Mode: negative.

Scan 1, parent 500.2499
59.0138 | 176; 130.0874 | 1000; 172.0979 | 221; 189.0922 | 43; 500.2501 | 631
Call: Ion C24H38NO10-, likely [M-H]- of C24H39NO10; structure open. Energy setting: 27.5.
Peak assignments: 59.0138: C2H3O2-; 130.0874: C6H12NO2-; 172.0979: C8H14NO3-; 189.0922: C12H13O2-; 500.2501: C24H38NO10- (precursor)

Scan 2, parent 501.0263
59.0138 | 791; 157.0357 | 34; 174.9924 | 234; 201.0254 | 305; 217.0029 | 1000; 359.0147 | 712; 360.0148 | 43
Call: Unassigned. Energy setting: 27.5.

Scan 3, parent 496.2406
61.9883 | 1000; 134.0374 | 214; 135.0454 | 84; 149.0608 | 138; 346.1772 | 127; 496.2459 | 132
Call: No annotation. Energy setting: 27.5.

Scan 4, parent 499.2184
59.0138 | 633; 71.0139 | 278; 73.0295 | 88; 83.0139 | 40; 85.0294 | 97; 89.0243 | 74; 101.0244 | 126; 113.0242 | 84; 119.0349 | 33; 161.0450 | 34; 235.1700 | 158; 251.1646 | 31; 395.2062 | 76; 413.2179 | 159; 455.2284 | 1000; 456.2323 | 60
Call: Ion C24H35O11-, likely [M-H]- of C24H36O11; structure open. Class: Prenol lipids. Energy setting: 27.5.
Peak assignments: 59.0138: C2H3O2-; 71.0139: C3H3O2-; 73.0295: C3H5O2-; 83.0139: C4H3O2-; 85.0294: C4H5O2-; 89.0243: C3H5O3-; 101.0244: C4H5O3-; 113.0242: C5H5O3-; 235.1700: C15H23O2-; 413.2179: C21H33O8- (C3H2O3 lost); 455.2284: C23H35O9- (CO2 lost)

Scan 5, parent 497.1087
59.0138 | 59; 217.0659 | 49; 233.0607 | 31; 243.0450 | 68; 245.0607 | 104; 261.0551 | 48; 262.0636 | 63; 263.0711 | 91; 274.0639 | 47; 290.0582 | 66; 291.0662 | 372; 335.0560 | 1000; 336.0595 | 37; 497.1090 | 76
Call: Ion C25H21O11-, likely [M-H]- of C25H22O11; structure open. Energy setting: 27.5.
Peak assignments: 59.0138: C2H3O2-; 217.0659: C16H9O-; 245.0607: C17H9O2-; 261.0551: C17H9O3-; 263.0711: C17H11O3-; 291.0662: C18H11O4-; 335.0560: C19H11O6-; 497.1090: C25H21O11- (precursor)
Possible structures for C25H22O11 [M-H]- (probability): Elenoside, O=C1OCc2c1cc1ccc(O)c(OC3OC(CO)C(O)C(O)C3O)c1c2-c1ccc2c(c1)OCO2, p=0.44; O=C1OC(C(=O)O)c2cc(O)c(OC3OC(CO)C(O)C(O)C3O)c3c(-c4ccccc4)ccc1c23, p=0.04; not listed, p=0.52

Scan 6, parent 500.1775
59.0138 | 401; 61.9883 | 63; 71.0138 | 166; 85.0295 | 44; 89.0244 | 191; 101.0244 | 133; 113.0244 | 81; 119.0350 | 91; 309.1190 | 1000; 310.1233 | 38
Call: Best ion formula, uncertain: C22H30NO12-. Energy setting: 27.5.
Peak assignments: 59.0138: C2H3O2-; 71.0138: C3H3O2-; 85.0295: C4H5O2-; 89.0244: C3H5O3-; 101.0244: C4H5O3-; 113.0244: C5H5O3-; 119.0350: C4H7O4-; 309.1190: C12H21O9-
Possible structures for C21H29NO10 [M+HCOO]- (probability): N#CC(CC1OC(COC2OC(CO)C(O)C(O)C2O)C(O)C(O)C1O)c1ccccc1, p=0.34; not listed, p=0.66

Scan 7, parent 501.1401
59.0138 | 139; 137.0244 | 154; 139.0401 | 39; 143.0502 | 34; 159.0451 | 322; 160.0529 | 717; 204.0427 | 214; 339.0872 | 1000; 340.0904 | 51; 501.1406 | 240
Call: Best ion formula, uncertain: C25H25O11-. Energy setting: 27.5.
Peak assignments: 59.0138: C2H3O2-; 137.0244: C7H5O3-; 159.0451: C10H7O2-; 160.0529: C10H8O2-•; 204.0427: C11H8O4-•; 339.0872: C19H15O6-; 501.1406: C25H25O11- (precursor)

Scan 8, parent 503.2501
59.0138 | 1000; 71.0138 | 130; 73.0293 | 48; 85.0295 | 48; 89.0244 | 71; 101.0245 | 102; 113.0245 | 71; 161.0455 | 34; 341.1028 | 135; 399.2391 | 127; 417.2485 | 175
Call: Ion C24H39O11-, likely [M-H]- of C24H40O11; structure open. Class: Prenol lipids. Energy setting: 27.5.
Peak assignments: 59.0138: C2H3O2-; 71.0138: C3H3O2-; 73.0293: C3H5O2-; 85.0295: C4H5O2-; 89.0244: C3H5O3-; 101.0245: C4H5O3-; 113.0245: C5H5O3-; 399.2391: C21H35O7-

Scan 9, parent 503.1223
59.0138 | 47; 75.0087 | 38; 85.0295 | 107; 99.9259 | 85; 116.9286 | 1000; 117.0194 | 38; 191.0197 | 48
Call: No annotation. Energy setting: 27.5.

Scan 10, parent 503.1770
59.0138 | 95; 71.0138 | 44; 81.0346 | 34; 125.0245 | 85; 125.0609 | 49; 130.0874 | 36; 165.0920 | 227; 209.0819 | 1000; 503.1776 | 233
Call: Ion formula C22H31O13-; adduct and structure open. Class: Organooxygen compounds. Energy setting: 27.5.
Peak assignments: 59.0138: C2H3O2-; 71.0138: C3H3O2-; 125.0245: C6H5O3-; 125.0609: C7H9O2-; 165.0920: C10H13O2-; 209.0819: C11H13O4-; 503.1776: C22H31O13- (precursor)

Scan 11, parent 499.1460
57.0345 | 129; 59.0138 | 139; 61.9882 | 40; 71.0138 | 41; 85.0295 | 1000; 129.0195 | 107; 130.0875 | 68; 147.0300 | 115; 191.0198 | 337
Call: Ion C22H27O13-, likely [M-H]- of C22H28O13; structure open. Energy setting: 27.5.
Peak assignments: 57.0345: C3H5O-; 59.0138: C2H3O2-; 71.0138: C3H3O2-; 85.0295: C4H5O2-; 129.0195: C5H5O4-; 147.0300: C5H7O5-; 191.0198: C6H7O7-

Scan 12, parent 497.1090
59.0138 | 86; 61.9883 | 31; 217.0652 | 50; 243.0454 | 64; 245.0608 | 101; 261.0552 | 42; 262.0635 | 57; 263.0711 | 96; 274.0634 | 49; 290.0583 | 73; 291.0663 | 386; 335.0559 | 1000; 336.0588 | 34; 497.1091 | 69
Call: Ion C25H21O11-, likely [M-H]- of C25H22O11; structure open. Energy setting: 27.5.
Peak assignments: 59.0138: C2H3O2-; 217.0652: C16H9O-; 245.0608: C17H9O2-; 261.0552: C17H9O3-; 263.0711: C17H11O3-; 291.0663: C18H11O4-; 335.0559: C19H11O6-; 497.1091: C25H21O11- (precursor)
Possible structures for C25H22O11 [M-H]- (probability): Elenoside, O=C1OCc2c1cc1ccc(O)c(OC3OC(CO)C(O)C(O)C3O)c1c2-c1ccc2c(c1)OCO2, p=0.44; O=C1OC(C(=O)O)c2cc(O)c(OC3OC(CO)C(O)C(O)C3O)c3c(-c4ccccc4)ccc1c23, p=0.04; not listed, p=0.52

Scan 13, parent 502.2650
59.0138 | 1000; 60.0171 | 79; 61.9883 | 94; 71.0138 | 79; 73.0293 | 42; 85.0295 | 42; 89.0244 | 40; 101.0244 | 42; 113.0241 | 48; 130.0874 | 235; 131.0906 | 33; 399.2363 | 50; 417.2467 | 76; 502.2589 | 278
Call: Ion formula C24H40NO10-; adduct and structure open. Energy setting: 27.5.
Peak assignments: 59.0138: C2H3O2-; 71.0138: C3H3O2-; 73.0293: C3H5O2-; 85.0295: C4H5O2-; 89.0244: C3H5O3-; 101.0244: C4H5O3-; 113.0241: C5H5O3-; 130.0874: C6H12NO2-

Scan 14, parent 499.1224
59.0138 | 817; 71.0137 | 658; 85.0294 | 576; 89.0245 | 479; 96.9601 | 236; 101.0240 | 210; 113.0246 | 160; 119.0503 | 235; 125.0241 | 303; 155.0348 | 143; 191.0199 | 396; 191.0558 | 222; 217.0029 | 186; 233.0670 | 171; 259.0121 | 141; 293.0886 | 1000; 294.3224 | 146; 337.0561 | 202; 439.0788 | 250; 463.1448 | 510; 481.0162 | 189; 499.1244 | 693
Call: Ion C19H28ClO13-, likely [M+Cl]- of C19H28O13; structure open. Energy setting: 27.5.
Peak assignments: 59.0138: C2H3O2-; 71.0137: C3H3O2-; 85.0294: C4H5O2-; 89.0245: C3H5O3-; 101.0240: C4H5O3-; 113.0246: C5H5O3-; 119.0503: C8H7O-; 125.0241: C6H5O3-; 155.0348: C7H7O4-; 191.0199: C6H7O7-; 191.0558: C7H11O6-; 233.0670: C9H13O7-; 293.0886: C11H17O9-; 463.1448: C19H27O13- (HCl lost); 499.1244: C19H28ClO13- (precursor)

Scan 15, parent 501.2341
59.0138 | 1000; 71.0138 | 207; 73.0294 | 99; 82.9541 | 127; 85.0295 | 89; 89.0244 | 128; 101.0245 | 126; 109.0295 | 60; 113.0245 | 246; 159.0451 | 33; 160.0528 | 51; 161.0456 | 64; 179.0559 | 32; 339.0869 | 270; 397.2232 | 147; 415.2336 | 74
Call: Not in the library, but it fragments like a known compound (C=C1C(OC2OC(CO)C(O)C(O)C2O)CC2C(C)(C)C(O)CCC2(C)C1CCC(C)=CCOC(=O)CC(=O)O) offset by -68.0626 = -C5H8. That gives C24H38O11 ([M-H]-). Reads as a prenyl unit removed. Treat the relationship as a lead only. Energy setting: 27.5.
Peak assignments: 59.0138: C2H3O2-; 71.0138: C3H3O2-; 73.0294: C3H5O2-; 85.0295: C4H5O2-; 89.0244: C3H5O3-; 101.0245: C4H5O3-; 113.0245: C5H5O3-; 161.0456: C6H9O5-; 397.2232: C21H33O7-; 415.2336: C21H35O8- (C3H2O3 lost)

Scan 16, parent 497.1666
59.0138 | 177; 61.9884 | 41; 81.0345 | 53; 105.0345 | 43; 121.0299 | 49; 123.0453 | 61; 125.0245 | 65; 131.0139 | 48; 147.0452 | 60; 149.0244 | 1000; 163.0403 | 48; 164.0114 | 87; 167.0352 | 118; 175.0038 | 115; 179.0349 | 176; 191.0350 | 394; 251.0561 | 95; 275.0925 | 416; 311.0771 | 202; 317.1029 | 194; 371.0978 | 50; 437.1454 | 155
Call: Ion formula C23H29O12-; adduct and structure open. Energy setting: 27.5.
Peak assignments: 59.0138: C2H3O2-; 81.0345: C5H5O-; 105.0345: C7H5O-; 121.0299: C7H5O2-; 123.0453: C7H7O2-; 125.0245: C6H5O3-; 147.0452: C9H7O2-; 149.0244: C8H5O3-; 163.0403: C9H7O3-; 167.0352: C8H7O4-; 179.0349: C9H7O4-; 191.0350: C10H7O4-; 251.0561: C12H11O6-; 275.0925: C15H15O5-; 311.0771: C14H15O8-; 317.1029: C17H17O6-; 371.0978: C16H19O10-; 437.1454: C21H25O10- (C2H4O2 lost)

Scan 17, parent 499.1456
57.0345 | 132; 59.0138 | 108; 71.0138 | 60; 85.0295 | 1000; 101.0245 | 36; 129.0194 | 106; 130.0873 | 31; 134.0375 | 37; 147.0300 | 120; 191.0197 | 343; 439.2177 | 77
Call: Ion C22H27O13-, likely [M-H]- of C22H28O13; structure open. Energy setting: 27.5.
Peak assignments: 57.0345: C3H5O-; 59.0138: C2H3O2-; 71.0138: C3H3O2-; 85.0295: C4H5O2-; 129.0194: C5H5O4-; 147.0300: C5H7O5-; 191.0197: C6H7O7-

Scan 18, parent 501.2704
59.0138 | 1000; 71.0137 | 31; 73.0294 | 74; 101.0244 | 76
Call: Level 4: C25H42O10 | [M-H]-. Energy setting: 27.5.
Peak assignments: 59.0138: C2H3O2-; 73.0294: C3H5O2-; 101.0244: C4H5O3-

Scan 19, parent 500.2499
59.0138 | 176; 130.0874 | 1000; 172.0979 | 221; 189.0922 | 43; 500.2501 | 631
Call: Ion C24H38NO10-, likely [M-H]- of C24H39NO10; structure open. Energy setting: 27.5.
Peak assignments: 59.0138: C2H3O2-; 130.0874: C6H12NO2-; 172.0979: C8H14NO3-; 189.0922: C12H13O2-; 500.2501: C24H38NO10- (precursor)

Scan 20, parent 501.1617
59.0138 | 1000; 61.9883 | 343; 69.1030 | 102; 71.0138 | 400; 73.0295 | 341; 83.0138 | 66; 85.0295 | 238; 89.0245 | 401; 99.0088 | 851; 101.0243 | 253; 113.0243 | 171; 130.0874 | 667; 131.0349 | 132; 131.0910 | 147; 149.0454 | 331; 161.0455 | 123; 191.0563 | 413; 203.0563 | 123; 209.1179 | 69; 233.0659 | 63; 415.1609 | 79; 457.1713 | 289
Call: Ion formula C22H29O13-; adduct and structure open. Energy setting: 27.5.
Peak assignments: 59.0138: C2H3O2-; 71.0138: C3H3O2-; 73.0295: C3H5O2-; 83.0138: C4H3O2-; 85.0295: C4H5O2-; 89.0245: C3H5O3-; 99.0088: C4H3O3-; 101.0243: C4H5O3-; 113.0243: C5H5O3-; 131.0349: C5H7O4-; 149.0454: C5H9O5-; 161.0455: C6H9O5-; 191.0563: C7H11O6-; 203.0563: C8H11O6-; 209.1179: C12H17O3-; 415.1609: C19H27O10- (C3H2O3 lost); 457.1713: C21H29O11- (CO2 lost)

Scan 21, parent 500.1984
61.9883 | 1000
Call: Level 4: C19H34NO14-. Energy setting: 27.5.

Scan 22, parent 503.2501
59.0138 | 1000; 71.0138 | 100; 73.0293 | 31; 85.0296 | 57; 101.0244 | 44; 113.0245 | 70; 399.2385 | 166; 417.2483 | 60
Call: Ion formula C24H39O11-; adduct and structure open. Energy setting: 27.5.
Peak assignments: 59.0138: C2H3O2-; 71.0138: C3H3O2-; 85.0296: C4H5O2-; 101.0244: C4H5O3-; 113.0245: C5H5O3-; 399.2385: C21H35O7-

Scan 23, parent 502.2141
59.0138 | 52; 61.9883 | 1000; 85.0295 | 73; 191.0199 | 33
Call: Precursor ion composition C19H36NO14-; no structure assigned. Energy setting: 27.5.
Peak assignments: 59.0138: C2H3O2-; 85.0295: C4H5O2-

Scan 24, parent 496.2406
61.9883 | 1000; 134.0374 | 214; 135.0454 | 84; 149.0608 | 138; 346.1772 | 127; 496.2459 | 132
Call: No annotation. Energy setting: 27.5.

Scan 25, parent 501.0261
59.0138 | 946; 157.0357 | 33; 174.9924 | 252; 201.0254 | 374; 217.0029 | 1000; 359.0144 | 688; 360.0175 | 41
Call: Unknown. Energy setting: 27.5.

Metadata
Study organism: Rostellularia procumbens
Mass spectrometer: Q Exactive
Data set: Reference metabolome of Rostellularia procumbens, several tissues, redundant spectra removed
